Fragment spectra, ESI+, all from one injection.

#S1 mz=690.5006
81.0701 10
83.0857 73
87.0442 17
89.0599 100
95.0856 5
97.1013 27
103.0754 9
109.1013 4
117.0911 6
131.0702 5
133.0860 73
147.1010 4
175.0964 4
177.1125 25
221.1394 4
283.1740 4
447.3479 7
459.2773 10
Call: Ion C33H72NO13+, likely [M+NH4]+ of C33H68O13; structure open. Likely class: Organooxygen compounds. Retention time: 8.5 min.
Chance of each structure for C33H68O13 [M+NH4]+: OCCCCCCCCCCCOCCOCCOCCOCCOCCOCCOCCOCCOCCOCCOCCO (in silico) (0.11); other (0.89)
Peaks: m/z 221.1394 C10H21O5+; m/z 177.1125 C8H17O4+; m/z 133.0860 C6H13O3+; m/z 131.0702 C6H11O3+; m/z 117.0911 C6H13O2+; m/z 103.0754 C5H11O2+; m/z 97.1013 C7H13+; m/z 95.0856 C7H11+; m/z 89.0599 C4H9O2+; m/z 87.0442 C4H7O2+; m/z 83.0857 C6H11+; m/z 81.0701 C6H9+

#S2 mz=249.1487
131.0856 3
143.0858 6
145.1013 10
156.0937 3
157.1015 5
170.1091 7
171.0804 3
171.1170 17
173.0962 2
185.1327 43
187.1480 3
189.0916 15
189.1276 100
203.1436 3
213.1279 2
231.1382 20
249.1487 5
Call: Level 3: related to the [M+H]+ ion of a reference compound, CC1C(=O)OC2C1CCC1(C)C(=O)C(=O)C(O)C(C)C21, with -O2 (-31.9898 Da). So [M+H]+ of C15H20O3. The scaffold is a hypothesis. Retention time: 8.7 min.
Peaks: m/z 249.1487 C15H21O3+ precursor; m/z 231.1382 C15H19O2+ (H2O lost); m/z 213.1279 C15H17O+ (2 H2O lost); m/z 203.1436 C14H19O+ (CH2O2 lost); m/z 189.1276 C13H17O+ (C2H4O2 lost); m/z 189.0916 C12H13O2+ (C3H8O lost); m/z 185.1327 C14H17+ (CH2O2 + H2O lost); m/z 173.0962 C12H13O+ (C3H8O2 lost); m/z 171.1170 C13H15+ (C2H6O3 lost); m/z 171.0804 C12H11O+ (C3H10O2 lost); m/z 157.1015 C12H13+ (C3H8O3 lost); m/z 145.1013 C11H13+ (C4H8O3 lost); m/z 143.0858 C11H11+ (C4H10O3 lost); m/z 131.0856 C10H11+ (C5H10O3 lost)

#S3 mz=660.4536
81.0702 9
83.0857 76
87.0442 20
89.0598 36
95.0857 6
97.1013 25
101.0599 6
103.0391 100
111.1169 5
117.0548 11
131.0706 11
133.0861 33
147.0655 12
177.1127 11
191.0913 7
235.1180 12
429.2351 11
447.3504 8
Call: Ion C31H66NO13+, likely [M+NH4]+ of C31H62O13; structure open. Retention time: 8.6 min.
Peaks: m/z 429.2351 C18H37O11+; m/z 235.1180 C10H19O6+; m/z 191.0913 C8H15O5+; m/z 177.1127 C8H17O4+; m/z 147.0655 C6H11O4+; m/z 133.0861 C6H13O3+; m/z 131.0706 C6H11O3+; m/z 117.0548 C5H9O3+; m/z 111.1169 C8H15+; m/z 103.0391 C4H7O3+; m/z 101.0599 C5H9O2+; m/z 97.1013 C7H13+; m/z 95.0857 C7H11+; m/z 89.0598 C4H9O2+; m/z 87.0442 C4H7O2+; m/z 83.0857 C6H11+; m/z 81.0702 C6H9+

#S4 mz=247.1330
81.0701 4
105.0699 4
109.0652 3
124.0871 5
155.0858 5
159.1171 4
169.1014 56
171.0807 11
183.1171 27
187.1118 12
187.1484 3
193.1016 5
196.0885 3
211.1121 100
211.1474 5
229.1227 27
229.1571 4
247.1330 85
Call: Level 3: related to the [M+H]+ ion of 14-Hydroxy-Parthenolide, C=C1C(=O)OC2C1CCC(CO)=CCCC1(C)OC21, with -H2O (-18.0106 Da). Ion formula C15H19O3+. The formula is firmer than the structure. Retention time: 8.6 min.
Peaks: m/z 247.1330 C15H19O3+ precursor; m/z 229.1227 C15H17O2+ (H2O lost); m/z 211.1121 C15H15O+ (2 H2O lost); m/z 193.1016 C15H13+ (3 H2O lost); m/z 187.1118 C13H15O+ (C2H4O2 lost); m/z 183.1171 C14H15+ (CH2O2 + H2O lost); m/z 171.0807 C12H11O+ (C3H8O2 lost); m/z 169.1014 C13H13+ (C2H6O3 lost); m/z 159.1171 C12H15+ (C3H4O3 lost); m/z 155.0858 C12H11+ (C3H8O3 lost); m/z 105.0699 C8H9+ (C7H10O3 lost); m/z 81.0701 C6H9+ (C9H10O3 lost)

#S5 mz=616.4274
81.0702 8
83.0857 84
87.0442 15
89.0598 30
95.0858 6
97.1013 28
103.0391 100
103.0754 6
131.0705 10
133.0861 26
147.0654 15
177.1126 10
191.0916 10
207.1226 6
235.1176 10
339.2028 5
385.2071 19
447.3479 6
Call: Ion C29H62NO12+, likely [M+NH4]+ of C29H58O12; structure open. Likely class: Carboxylic acids and derivatives. Retention time: 8.5 min.
Peaks: m/z 385.2071 C16H33O10+; m/z 339.2028 C15H31O8+; m/z 235.1176 C10H19O6+; m/z 207.1226 C9H19O5+; m/z 191.0916 C8H15O5+; m/z 177.1126 C8H17O4+; m/z 147.0654 C6H11O4+; m/z 133.0861 C6H13O3+; m/z 131.0705 C6H11O3+; m/z 103.0754 C5H11O2+; m/z 103.0391 C4H7O3+; m/z 97.1013 C7H13+; m/z 95.0858 C7H11+; m/z 89.0598 C4H9O2+; m/z 87.0442 C4H7O2+; m/z 83.0857 C6H11+; m/z 81.0702 C6H9+

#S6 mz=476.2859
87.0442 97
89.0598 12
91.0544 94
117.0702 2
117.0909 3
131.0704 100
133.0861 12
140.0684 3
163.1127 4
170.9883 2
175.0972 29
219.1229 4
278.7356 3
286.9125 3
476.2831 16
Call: Level 4: C23H42NO9+. Retention time: 8.4 min.
Peaks: m/z 476.2831 C23H42NO9+ precursor; m/z 219.1229 C10H19O5+; m/z 175.0972 C8H15O4+; m/z 133.0861 C6H13O3+; m/z 131.0704 C6H11O3+; m/z 91.0544 C7H7+; m/z 89.0598 C4H9O2+; m/z 87.0442 C4H7O2+

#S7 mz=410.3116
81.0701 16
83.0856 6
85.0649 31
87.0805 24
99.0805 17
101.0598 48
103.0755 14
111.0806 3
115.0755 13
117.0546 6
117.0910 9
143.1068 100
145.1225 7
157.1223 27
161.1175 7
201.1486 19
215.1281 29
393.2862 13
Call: Ion C20H44NO7+, likely [M+NH4]+ of C20H40O7; structure open. Retention time: 8.3 min.
Peaks: m/z 393.2862 C20H41O7+ (NH3 lost); m/z 215.1281 C11H19O4+ (C9H25NO3 lost); m/z 201.1486 C11H21O3+; m/z 161.1175 C8H17O3+; m/z 157.1223 C9H17O2+; m/z 145.1225 C8H17O2+; m/z 143.1068 C8H15O2+; m/z 117.0910 C6H13O2+; m/z 117.0546 C5H9O3+; m/z 115.0755 C6H11O2+; m/z 103.0755 C5H11O2+; m/z 101.0598 C5H9O2+; m/z 99.0805 C6H11O+; m/z 87.0805 C5H11O+; m/z 85.0649 C5H9O+; m/z 83.0856 C6H11+; m/z 81.0701 C6H9+

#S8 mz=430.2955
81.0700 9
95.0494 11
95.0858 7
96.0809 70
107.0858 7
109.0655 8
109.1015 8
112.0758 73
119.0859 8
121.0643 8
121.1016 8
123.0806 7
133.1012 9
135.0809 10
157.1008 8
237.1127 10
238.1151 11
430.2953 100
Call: Composition C26H40NO4+; not identified further. Retention time: 8.2 min.
Peaks: m/z 430.2953 C26H40NO4+ precursor; m/z 237.1127 C13H17O4+ (C13H23N lost); m/z 157.1008 C12H13+; m/z 135.0809 C9H11O+; m/z 133.1012 C10H13+; m/z 123.0806 C8H11O+; m/z 121.1016 C9H13+; m/z 121.0643 C8H9O+; m/z 119.0859 C9H11+; m/z 112.0758 C6H10NO+; m/z 109.1015 C8H13+; m/z 109.0655 C7H9O+; m/z 107.0858 C8H11+; m/z 96.0809 C6H10N+; m/z 95.0858 C7H11+; m/z 95.0494 C6H7O+; m/z 81.0700 C6H9+

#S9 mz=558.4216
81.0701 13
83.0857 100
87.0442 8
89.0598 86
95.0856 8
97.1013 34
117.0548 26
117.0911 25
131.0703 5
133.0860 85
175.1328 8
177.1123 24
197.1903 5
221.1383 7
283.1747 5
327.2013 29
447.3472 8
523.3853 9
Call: Ion C27H60NO10+, likely [M+NH4]+ of C27H56O10; structure open. Likely class: Organooxygen compounds. Retention time: 8.4 min.
Chance of each structure for C27H56O10 [M+NH4]+: OCCCCCCCCCCCOCCOCCOCCOCCOCCOCCOCCOCCO (in silico) (0.09); CCCCCCCCCC(O)COCCOCCOCCOCCOCCOCCOCCOCCO (0.06); other (0.85)
Peaks: m/z 523.3853 C27H55O9+ (H2O + NH3 lost); m/z 327.2013 C14H31O8+; m/z 283.1747 C12H27O7+; m/z 221.1383 C10H21O5+; m/z 197.1903 C13H25O+; m/z 177.1123 C8H17O4+; m/z 175.1328 C9H19O3+; m/z 133.0860 C6H13O3+; m/z 131.0703 C6H11O3+; m/z 117.0911 C6H13O2+; m/z 117.0548 C5H9O3+; m/z 97.1013 C7H13+; m/z 95.0856 C7H11+; m/z 89.0598 C4H9O2+; m/z 87.0442 C4H7O2+; m/z 83.0857 C6H11+; m/z 81.0701 C6H9+

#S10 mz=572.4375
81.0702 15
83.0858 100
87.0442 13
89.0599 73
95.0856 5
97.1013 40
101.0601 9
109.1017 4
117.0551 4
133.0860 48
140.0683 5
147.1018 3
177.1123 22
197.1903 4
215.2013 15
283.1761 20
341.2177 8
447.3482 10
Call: Ion C28H62NO10+, likely [M+NH4]+ of C28H58O10; structure open. Likely class: Organooxygen compounds. Retention time: 8.9 min.
Peaks: m/z 341.2177 C15H33O8+; m/z 283.1761 C12H27O7+; m/z 215.2013 C13H27O2+; m/z 177.1123 C8H17O4+; m/z 133.0860 C6H13O3+; m/z 101.0601 C5H9O2+; m/z 97.1013 C7H13+; m/z 95.0856 C7H11+; m/z 89.0599 C4H9O2+; m/z 87.0442 C4H7O2+; m/z 83.0858 C6H11+; m/z 81.0702 C6H9+

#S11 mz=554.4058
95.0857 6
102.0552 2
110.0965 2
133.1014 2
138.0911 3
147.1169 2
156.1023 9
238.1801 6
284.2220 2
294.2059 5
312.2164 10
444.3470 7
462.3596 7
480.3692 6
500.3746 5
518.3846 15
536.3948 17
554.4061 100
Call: Ion C31H56NO7+, likely [M+H]+ of C31H55NO7; structure open. Retention time: 8.4 min.
Peaks: m/z 554.4061 C31H56NO7+ precursor; m/z 536.3948 C31H54NO6+ (H2O lost); m/z 518.3846 C31H52NO5+ (2 H2O lost); m/z 500.3746 C31H50NO4+ (3 H2O lost); m/z 480.3692 C28H50NO5+ (C3H6O2 lost); m/z 462.3596 C28H48NO4+ (C3H8O3 lost); m/z 444.3470 C28H46NO3+ (C3H10O4 lost); m/z 312.2164 C17H30NO4+; m/z 294.2059 C17H28NO3+; m/z 284.2220 C16H30NO3+; m/z 238.1801 C14H24NO2+; m/z 156.1023 C8H14NO2+; m/z 147.1169 C11H15+; m/z 138.0911 C8H12NO+; m/z 133.1014 C10H13+; m/z 110.0965 C7H12N+; m/z 102.0552 C4H8NO2+; m/z 95.0857 C7H11+

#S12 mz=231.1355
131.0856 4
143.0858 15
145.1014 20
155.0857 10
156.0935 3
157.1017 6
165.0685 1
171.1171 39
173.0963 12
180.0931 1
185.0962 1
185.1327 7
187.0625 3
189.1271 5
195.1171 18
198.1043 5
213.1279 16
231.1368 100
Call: Composition C13H20NaO2+; not identified further. This ion alone may not settle the call. Retention time: 8.6 min.
Peaks: m/z 231.1368 C13H20NaO2+ precursor; m/z 189.1271 C13H17O+ (H3NaO lost); m/z 171.1171 C13H15+ (H5NaO2 lost); m/z 157.1017 C12H13+ (CH7NaO2 lost); m/z 145.1014 C11H13+ (C2H7NaO2 lost); m/z 143.0858 C11H11+ (C2H9NaO2 lost); m/z 131.0856 C10H11+ (C3H9NaO2 lost)

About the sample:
Organism or sample type: Pseudo-nitzschia subpacifica
Instrument: Q-Exactive
Study design: Untargeted metabolomics of dissolved organic matter from cultures of five Pseudo-nitzschia species and from coastal seawater samples. Cultures were sampled as filtered (DOM) or unfiltered material, alongside culture medium and procedure blanks.
Extract: filtered (DOM)
Material: culture dissolved organic matter
Dataset: Pseudonitzschia Metabolomes
Accession: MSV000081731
